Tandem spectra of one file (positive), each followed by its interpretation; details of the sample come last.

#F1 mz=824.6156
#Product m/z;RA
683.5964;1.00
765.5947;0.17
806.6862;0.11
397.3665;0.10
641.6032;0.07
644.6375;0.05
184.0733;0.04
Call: [M+H]+ of PE 42:4, C47H86NO8P (rule-based lipid annotation). tR 8.2 min.
Assigned peaks: 683.5964: C45H79O4+ (loss of C2H8NO4P); 644.6375: C43H82NO2+ (loss of C4H5O6P); 397.3665: C25H49O3+

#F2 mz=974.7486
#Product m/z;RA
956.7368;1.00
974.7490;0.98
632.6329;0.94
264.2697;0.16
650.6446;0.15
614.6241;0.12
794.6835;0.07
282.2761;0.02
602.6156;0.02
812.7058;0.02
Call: Ion C54H104NO13+, likely [M+H]+ of C54H103NO13; structure open. tR 8.2 min.
Assigned peaks: 974.7490: precursor; 956.7368: C54H102NO12+ (loss of H2O); 794.6835: C48H92NO7+ (loss of C6H12O6); 650.6446: C42H84NO3+; 632.6329: C42H82NO2+; 614.6241: C42H80NO+; 264.2697: C18H34N+

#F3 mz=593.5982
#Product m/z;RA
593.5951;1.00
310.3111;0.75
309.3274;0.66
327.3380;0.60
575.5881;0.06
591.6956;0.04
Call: The ion is C38H77N2O2+. Likely class: Fatty Acyls. tR 8.2 min.
Assigned peaks: 593.5951: precursor; 575.5881: C38H75N2O+ (loss of H2O); 327.3380: C20H43N2O+; 310.3111: C20H40NO+; 309.3274: C20H41N2+

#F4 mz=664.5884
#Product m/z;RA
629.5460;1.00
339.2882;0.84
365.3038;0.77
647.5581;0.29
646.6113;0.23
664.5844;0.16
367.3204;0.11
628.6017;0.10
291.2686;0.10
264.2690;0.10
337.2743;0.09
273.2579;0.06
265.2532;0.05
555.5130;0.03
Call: Head-group and chain ions give diacylglycerol: DG 18:1_20:2, C41H74O5, [M+NH4]+. Double-bond positions are not determined. tR 8.2 min.
Assigned peaks: 664.5844: precursor; 647.5581: C41H75O5+ (loss of NH3); 367.3204: C23H43O3+; 365.3038: C23H41O3+; 339.2882: C21H39O3+; 337.2743: C21H37O3+; 291.2686: C20H35O+; 273.2579: C20H33+; 265.2532: C18H33O+; 264.2690: C18H34N+

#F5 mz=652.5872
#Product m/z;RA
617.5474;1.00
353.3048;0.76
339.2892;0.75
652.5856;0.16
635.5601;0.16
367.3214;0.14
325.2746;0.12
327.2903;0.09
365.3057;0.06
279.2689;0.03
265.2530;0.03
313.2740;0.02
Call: Fragments are those of a diacylglycerol. Mass fits DG 18:1_19:1, C40H74O5, as [M+NH4]+. Double-bond positions are not determined. tR 8.3 min.
Assigned peaks: 652.5856: precursor; 635.5601: C40H75O5+ (loss of NH3); 617.5474: C40H73O4+ (loss of H2O + NH3); 367.3214: C23H43O3+; 365.3057: C23H41O3+; 353.3048: C22H41O3+; 339.2892: C21H39O3+; 327.2903: C20H39O3+; 325.2746: C20H37O3+

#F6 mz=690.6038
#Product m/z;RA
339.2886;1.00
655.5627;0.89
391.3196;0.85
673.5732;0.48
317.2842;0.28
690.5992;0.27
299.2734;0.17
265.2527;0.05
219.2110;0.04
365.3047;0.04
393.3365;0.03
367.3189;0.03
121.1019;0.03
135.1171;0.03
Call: DG 18:1_22:3, C43H76O5, [M+NH4]+; diacylglycerol by its class-specific fragments. Double-bond positions are not determined. tR 8.4 min.
Assigned peaks: 690.5992: precursor; 673.5732: C43H77O5+ (loss of NH3); 655.5627: C43H75O4+ (loss of H2O + NH3); 391.3196: C25H43O3+; 339.2886: C21H39O3+; 317.2842: C22H37O+; 299.2734: C22H35+; 265.2527: C18H33O+

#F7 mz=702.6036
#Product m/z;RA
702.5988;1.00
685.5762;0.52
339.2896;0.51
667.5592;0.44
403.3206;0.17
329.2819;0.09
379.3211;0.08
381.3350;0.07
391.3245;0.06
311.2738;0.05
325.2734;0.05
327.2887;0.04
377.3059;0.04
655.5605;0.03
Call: Ion formula probably C44H80NO5+. tR 8.4 min.
Assigned peaks: 702.5988: precursor; 685.5762: C44H77O5+ (loss of NH3); 403.3206: C26H43O3+; 381.3350: C24H45O3+; 379.3211: C24H43O3+; 377.3059: C24H41O3+; 339.2896: C21H39O3+; 327.2887: C20H39O3+; 325.2734: C20H37O3+; 311.2738: C23H35+

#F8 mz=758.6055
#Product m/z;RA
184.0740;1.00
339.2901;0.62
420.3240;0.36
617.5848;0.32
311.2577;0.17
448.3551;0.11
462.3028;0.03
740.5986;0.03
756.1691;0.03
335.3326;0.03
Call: The ion is C43H85NO7P+. tR 8.4 min.
Assigned peaks: 617.5848: C41H77O3+ (loss of C2H8NO4P); 448.3551: C24H51NO4P+; 420.3240: C22H47NO4P+; 339.2901: C21H39O3+; 311.2577: C19H35O3+; 184.0740: C5H15NO4P+

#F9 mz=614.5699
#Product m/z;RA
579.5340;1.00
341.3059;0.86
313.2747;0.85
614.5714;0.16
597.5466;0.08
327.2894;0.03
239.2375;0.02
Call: Lipid: DG 16:0_18:0 (C37H72O5, [M+NH4]+). The spectrum gives chain length, not branching or attachment site. tR 8.4 min.
Assigned peaks: 614.5714: precursor; 597.5466: C37H73O5+ (loss of NH3); 579.5340: C37H71O4+ (loss of H2O + NH3); 341.3059: C21H41O3+; 313.2747: C19H37O3+

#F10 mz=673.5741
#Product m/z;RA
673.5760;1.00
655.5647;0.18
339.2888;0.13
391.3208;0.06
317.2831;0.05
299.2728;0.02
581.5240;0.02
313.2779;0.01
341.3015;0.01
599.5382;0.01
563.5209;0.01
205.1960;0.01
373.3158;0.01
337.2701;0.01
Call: Ion C43H77O5+, likely [M+H]+ of C43H76O5; structure open. Likely class: Glycerolipids. tR 8.4 min.
Assigned peaks: 673.5760: precursor; 655.5647: C43H75O4+ (loss of H2O); 599.5382: C40H71O3+ (loss of C3H6O2); 563.5209: C40H67O+ (loss of C3H10O4); 391.3208: C25H43O3+; 339.2888: C21H39O3+; 317.2831: C22H37O+; 299.2728: C22H35+

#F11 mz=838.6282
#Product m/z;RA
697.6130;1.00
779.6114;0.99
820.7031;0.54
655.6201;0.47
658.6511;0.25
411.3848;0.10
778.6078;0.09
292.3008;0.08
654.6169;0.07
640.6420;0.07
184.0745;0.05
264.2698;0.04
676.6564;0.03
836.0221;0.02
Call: The ion is C48H89NO8P+. tR 8.4 min.
Assigned peaks: 778.6078: C46H85NO6P+ (loss of C2H4O2); 697.6130: C46H81O4+ (loss of C2H8NO4P); 658.6511: C44H84NO2+ (loss of C4H5O6P); 654.6169: C44H80NO2+ (loss of C4H9O6P); 640.6420: C44H82NO+ (loss of C4H7O7P); 411.3848: C26H51O3+; 292.3008: C20H38N+; 184.0745: C5H15NO4P+

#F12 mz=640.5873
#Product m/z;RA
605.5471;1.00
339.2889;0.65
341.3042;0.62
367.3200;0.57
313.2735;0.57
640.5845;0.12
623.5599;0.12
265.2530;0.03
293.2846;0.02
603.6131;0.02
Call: diacylglycerol; DG 36:1; C39H74O5; [M+NH4]+. Sum composition; the individual chains are not resolved. tR 8.4 min.
Assigned peaks: 640.5845: precursor; 623.5599: C39H75O5+ (loss of NH3); 605.5471: C39H73O4+ (loss of H2O + NH3); 367.3200: C23H43O3+; 341.3042: C21H41O3+; 339.2889: C21H39O3+; 313.2735: C19H37O3+

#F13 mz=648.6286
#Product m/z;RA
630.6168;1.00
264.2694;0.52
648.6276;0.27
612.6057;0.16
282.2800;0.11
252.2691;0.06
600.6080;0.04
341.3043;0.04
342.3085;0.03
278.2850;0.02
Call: Cer 18:1;O2/24:1, C42H81NO3, [M+H]+; ceramide by its class-specific fragments. Double-bond positions are not determined. tR 8.4 min.
Assigned peaks: 648.6276: precursor; 630.6168: C42H80NO2+ (loss of H2O); 612.6057: C42H78NO+ (loss of 2 H2O); 600.6080: C41H78NO+ (loss of CH4O2); 282.2800: C18H36NO+; 264.2694: C18H34N+; 252.2691: C17H34N+

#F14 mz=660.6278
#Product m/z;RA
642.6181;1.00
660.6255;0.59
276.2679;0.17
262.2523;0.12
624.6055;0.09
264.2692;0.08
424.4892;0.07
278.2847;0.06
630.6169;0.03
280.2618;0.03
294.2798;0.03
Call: The ion is C43H82NO3+. tR 8.4 min.
Assigned peaks: 660.6255: precursor; 642.6181: C43H80NO2+ (loss of H2O); 624.6055: C43H78NO+ (loss of 2 H2O); 424.4892: C29H62N+; 278.2847: C19H36N+; 276.2679: C19H34N+; 264.2692: C18H34N+; 262.2523: C18H32N+

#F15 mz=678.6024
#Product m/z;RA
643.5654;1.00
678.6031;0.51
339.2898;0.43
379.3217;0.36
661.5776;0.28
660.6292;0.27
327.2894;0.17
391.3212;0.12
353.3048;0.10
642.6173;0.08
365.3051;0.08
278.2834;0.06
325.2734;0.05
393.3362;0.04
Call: diacylglycerol; DG 39:3; C42H76O5; [M+NH4]+. tR 8.4 min.
Assigned peaks: 678.6031: precursor; 661.5776: C42H77O5+ (loss of NH3); 643.5654: C42H75O4+ (loss of H2O + NH3); 393.3362: C25H45O3+; 391.3212: C25H43O3+; 379.3217: C24H43O3+; 365.3051: C23H41O3+; 353.3048: C22H41O3+; 339.2898: C21H39O3+; 327.2894: C20H39O3+; 325.2734: C20H37O3+; 278.2834: C19H36N+

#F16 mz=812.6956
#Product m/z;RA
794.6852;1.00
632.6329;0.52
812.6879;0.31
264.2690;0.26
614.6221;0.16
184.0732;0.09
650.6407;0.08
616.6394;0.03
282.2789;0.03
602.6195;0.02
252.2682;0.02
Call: Ion C48H94NO8+, likely [M+H]+ of C48H93NO8; structure open. tR 8.5 min.
Assigned peaks: 794.6852: C48H92NO7+ (loss of H2O); 632.6329: C42H82NO2+ (loss of C6H12O6); 614.6221: C42H80NO+ (loss of C6H14O7); 264.2690: C18H34N+

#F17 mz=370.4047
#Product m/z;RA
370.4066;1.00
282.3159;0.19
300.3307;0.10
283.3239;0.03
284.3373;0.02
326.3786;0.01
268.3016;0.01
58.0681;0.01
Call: The ion is C24H52NO+. tR 8.5 min.
Assigned peaks: 370.4066: precursor; 326.3786: C22H48N+ (loss of C2H4O); 282.3159: C19H40N+ (loss of C5H12O); 268.3016: C18H38N+ (loss of C6H14O)

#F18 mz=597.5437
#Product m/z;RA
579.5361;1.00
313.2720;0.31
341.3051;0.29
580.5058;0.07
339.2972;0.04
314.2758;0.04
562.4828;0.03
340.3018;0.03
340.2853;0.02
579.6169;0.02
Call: Ion C37H73O5+, likely [M+H]+ of C37H72O5; structure open. tR 8.5 min.
Assigned peaks: 579.5361: C37H71O4+ (loss of H2O); 341.3051: C21H41O3+; 313.2720: C19H37O3+

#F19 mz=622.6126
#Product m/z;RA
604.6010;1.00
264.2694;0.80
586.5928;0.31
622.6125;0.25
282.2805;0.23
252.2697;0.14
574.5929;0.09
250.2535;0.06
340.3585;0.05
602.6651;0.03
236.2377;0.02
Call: Fragments are those of a ceramide. Mass fits Cer 18:1;O2/22:0, C40H79NO3, as [M+H]+. Double-bond positions are not determined. tR 8.5 min.
Assigned peaks: 622.6125: precursor; 604.6010: C40H78NO2+ (loss of H2O); 586.5928: C40H76NO+ (loss of 2 H2O); 574.5929: C39H76NO+ (loss of CH4O2); 340.3585: C22H46NO+; 282.2805: C18H36NO+; 264.2694: C18H34N+; 252.2697: C17H34N+; 250.2535: C17H32N+

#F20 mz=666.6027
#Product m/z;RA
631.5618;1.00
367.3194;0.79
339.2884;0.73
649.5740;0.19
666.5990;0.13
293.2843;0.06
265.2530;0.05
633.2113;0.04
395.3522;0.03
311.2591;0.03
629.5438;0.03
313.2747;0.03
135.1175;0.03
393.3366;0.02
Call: DG 18:1_20:1, C41H76O5, [M+NH4]+; diacylglycerol by its class-specific fragments. tR 8.5 min.
Assigned peaks: 666.5990: precursor; 649.5740: C41H77O5+ (loss of NH3); 367.3194: C23H43O3+; 339.2884: C21H39O3+; 293.2843: C20H37O+; 265.2530: C18H33O+

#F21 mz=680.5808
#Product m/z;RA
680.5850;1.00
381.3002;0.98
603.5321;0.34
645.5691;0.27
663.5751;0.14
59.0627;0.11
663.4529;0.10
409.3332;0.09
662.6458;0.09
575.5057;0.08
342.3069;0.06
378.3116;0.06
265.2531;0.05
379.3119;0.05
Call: The ion is C41H78NO6+. tR 8.5 min.
Assigned peaks: 680.5850: precursor; 645.5691: C41H75NO4+•; 603.5321: C39H71O4+ (loss of C2H7NO2); 575.5057: C37H67O4+ (loss of C4H11NO2); 409.3332: C25H45O4+; 381.3002: C23H41O4+; 265.2531: C18H33O+

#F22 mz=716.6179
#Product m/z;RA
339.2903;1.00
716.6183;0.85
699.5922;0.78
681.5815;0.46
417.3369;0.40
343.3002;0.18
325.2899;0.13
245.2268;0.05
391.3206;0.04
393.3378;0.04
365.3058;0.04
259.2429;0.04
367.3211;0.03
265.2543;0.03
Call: diacylglycerol; DG 18:1_24:4; C45H78O5; [M+NH4]+. Double-bond positions are not determined. tR 8.5 min.
Assigned peaks: 716.6183: precursor; 699.5922: C45H79O5+ (loss of NH3); 681.5815: C45H77O4+ (loss of H2O + NH3); 417.3369: C27H45O3+; 393.3378: C25H45O3+; 391.3206: C25H43O3+; 343.3002: C24H39O+; 339.2903: C21H39O3+; 325.2899: C24H37+; 245.2268: C18H29+

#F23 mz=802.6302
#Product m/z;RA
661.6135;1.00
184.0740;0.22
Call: The ion is C45H89NO8P+. tR 8.5 min.
Assigned peaks: 661.6135: C43H81O4+ (loss of C2H8NO4P); 184.0740: C5H15NO4P+

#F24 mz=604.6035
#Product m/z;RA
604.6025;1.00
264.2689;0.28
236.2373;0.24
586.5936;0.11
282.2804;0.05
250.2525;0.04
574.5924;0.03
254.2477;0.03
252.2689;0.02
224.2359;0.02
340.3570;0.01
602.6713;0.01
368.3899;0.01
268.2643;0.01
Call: [M+H-H2O]+ of Cer 40:1;O2, C40H79NO3 (rule-based lipid annotation). Only the total of carbons and double bonds is known. tR 8.6 min.
Assigned peaks: 604.6025: precursor; 586.5936: C40H76NO+ (loss of H2O); 574.5924: C39H76NO+ (loss of CH2O); 282.2804: C18H36NO+; 264.2689: C18H34N+; 254.2477: C16H32NO+; 252.2689: C17H34N+; 250.2525: C17H32N+; 236.2373: C16H30N+

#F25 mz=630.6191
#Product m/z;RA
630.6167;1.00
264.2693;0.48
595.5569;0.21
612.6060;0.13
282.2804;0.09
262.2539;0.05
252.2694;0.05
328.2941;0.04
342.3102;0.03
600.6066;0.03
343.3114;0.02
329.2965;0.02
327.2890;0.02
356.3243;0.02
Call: The ion is C42H80NO2+. tR 8.6 min.
Assigned peaks: 630.6167: precursor; 612.6060: C42H78NO+ (loss of H2O); 600.6066: C41H78NO+ (loss of CH2O); 282.2804: C18H36NO+; 264.2693: C18H34N+; 262.2539: C18H32N+; 252.2694: C17H34N+

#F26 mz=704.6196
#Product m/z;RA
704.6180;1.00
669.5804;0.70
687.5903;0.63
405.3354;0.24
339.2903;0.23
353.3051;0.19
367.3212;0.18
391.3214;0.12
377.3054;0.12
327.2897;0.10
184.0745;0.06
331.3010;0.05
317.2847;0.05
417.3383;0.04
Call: Level 3: DG 41:4 | C44H78O5 | [M+NH4]+. Only the total of carbons and double bonds is known. tR 8.6 min.
Assigned peaks: 704.6180: precursor; 687.5903: C44H79O5+ (loss of NH3); 669.5804: C44H77O4+ (loss of H2O + NH3); 417.3383: C27H45O3+; 405.3354: C26H45O3+; 391.3214: C25H43O3+; 377.3054: C24H41O3+; 367.3212: C23H43O3+; 353.3051: C22H41O3+; 339.2903: C21H39O3+; 331.3010: C23H39O+; 327.2897: C20H39O3+; 317.2847: C22H37O+

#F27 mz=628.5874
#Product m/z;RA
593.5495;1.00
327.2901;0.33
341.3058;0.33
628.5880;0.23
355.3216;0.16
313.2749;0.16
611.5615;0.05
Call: Fragments are those of a diacylglycerol. Mass fits DG 35:0, C38H74O5, as [M+NH4]+. tR 8.6 min.
Assigned peaks: 628.5880: precursor; 611.5615: C38H75O5+ (loss of NH3); 593.5495: C38H73O4+ (loss of H2O + NH3); 355.3216: C22H43O3+; 341.3058: C21H41O3+; 327.2901: C20H39O3+; 313.2749: C19H37O3+

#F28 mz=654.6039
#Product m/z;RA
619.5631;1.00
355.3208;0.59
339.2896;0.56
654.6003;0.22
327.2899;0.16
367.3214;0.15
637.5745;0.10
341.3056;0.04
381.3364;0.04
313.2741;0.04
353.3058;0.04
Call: diacylglycerol; DG 18:1_19:0; C40H76O5; [M+NH4]+. tR 8.6 min.
Assigned peaks: 654.6003: precursor; 637.5745: C40H77O5+ (loss of NH3); 619.5631: C40H75O4+ (loss of H2O + NH3); 367.3214: C23H43O3+; 355.3208: C22H43O3+; 339.2896: C21H39O3+; 327.2899: C20H39O3+

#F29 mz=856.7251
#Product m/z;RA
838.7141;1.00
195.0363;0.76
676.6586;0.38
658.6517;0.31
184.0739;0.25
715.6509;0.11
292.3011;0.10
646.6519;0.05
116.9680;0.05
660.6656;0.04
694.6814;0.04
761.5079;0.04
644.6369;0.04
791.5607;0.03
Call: [M+H]+ of HexCer 44:1;O3, C50H97NO9. tR 8.7 min.
Assigned peaks: 838.7141: C50H96NO8+ (loss of H2O); 676.6586: C44H86NO3+ (loss of C6H12O6); 660.6656: C44H86NO2+ (loss of C6H12O7); 658.6517: C44H84NO2+ (loss of C6H14O7); 646.6519: C43H84NO2+; 292.3011: C20H38N+; 184.0739: C9H12O4+•

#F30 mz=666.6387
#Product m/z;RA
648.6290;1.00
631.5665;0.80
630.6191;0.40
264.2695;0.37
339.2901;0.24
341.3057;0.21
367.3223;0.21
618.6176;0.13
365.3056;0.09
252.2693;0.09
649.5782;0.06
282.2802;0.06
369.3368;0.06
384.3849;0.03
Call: [M+H]+ of Cer 42:1;O3, C42H83NO4. tR 8.7 min.
Assigned peaks: 648.6290: C42H82NO3+ (loss of H2O); 630.6191: C42H80NO2+ (loss of 2 H2O); 618.6176: C41H80NO2+ (loss of CH4O2); 369.3368: C23H45O3+; 367.3223: C23H43O3+; 365.3056: C23H41O3+; 341.3057: C21H41O3+; 339.2901: C21H39O3+; 282.2802: C18H36NO+; 264.2695: C18H34N+; 252.2693: C17H34N+

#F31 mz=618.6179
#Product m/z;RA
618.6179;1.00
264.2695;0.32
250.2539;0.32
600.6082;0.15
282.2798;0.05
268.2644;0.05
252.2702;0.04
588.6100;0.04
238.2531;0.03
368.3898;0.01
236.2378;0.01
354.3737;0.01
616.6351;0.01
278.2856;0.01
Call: The ion is C41H80NO2+. Likely class: Sphingolipids. tR 8.8 min.
Assigned peaks: 618.6179: precursor; 600.6082: C41H78NO+ (loss of H2O); 588.6100: C40H78NO+ (loss of CH2O); 282.2798: C18H36NO+; 268.2644: C17H34NO+; 264.2695: C18H34N+; 252.2702: C17H34N+; 250.2539: C17H32N+; 238.2531: C16H32N+

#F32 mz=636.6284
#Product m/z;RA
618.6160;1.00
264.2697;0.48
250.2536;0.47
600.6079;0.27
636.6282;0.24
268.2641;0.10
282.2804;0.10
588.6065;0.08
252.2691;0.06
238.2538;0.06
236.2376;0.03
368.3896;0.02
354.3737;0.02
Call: Lipid: Cer 41:1;O2 (C41H81NO3, [M+H]+). tR 8.8 min.
Assigned peaks: 636.6282: precursor; 618.6160: C41H80NO2+ (loss of H2O); 600.6079: C41H78NO+ (loss of 2 H2O); 588.6065: C40H78NO+ (loss of CH4O2); 282.2804: C18H36NO+; 268.2641: C17H34NO+; 264.2697: C18H34N+; 252.2691: C17H34N+; 250.2536: C17H32N+; 238.2538: C16H32N+

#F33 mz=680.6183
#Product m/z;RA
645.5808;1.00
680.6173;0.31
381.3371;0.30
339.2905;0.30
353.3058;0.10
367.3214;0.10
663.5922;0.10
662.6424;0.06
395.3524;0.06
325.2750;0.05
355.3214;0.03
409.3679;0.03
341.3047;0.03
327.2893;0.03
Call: [M+NH4]+ of DG 39:2, C42H78O5 (rule-based lipid annotation). tR 8.8 min.
Assigned peaks: 680.6173: precursor; 663.5922: C42H79O5+ (loss of NH3); 645.5808: C42H77O4+ (loss of H2O + NH3); 395.3524: C25H47O3+; 381.3371: C24H45O3+; 367.3214: C23H43O3+; 353.3058: C22H41O3+; 339.2905: C21H39O3+; 325.2750: C20H37O3+

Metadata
Species: Homo sapiens
Sample metadata: strain: HepG2; material: cultured liver cells; method: positive mode QTOF
Project: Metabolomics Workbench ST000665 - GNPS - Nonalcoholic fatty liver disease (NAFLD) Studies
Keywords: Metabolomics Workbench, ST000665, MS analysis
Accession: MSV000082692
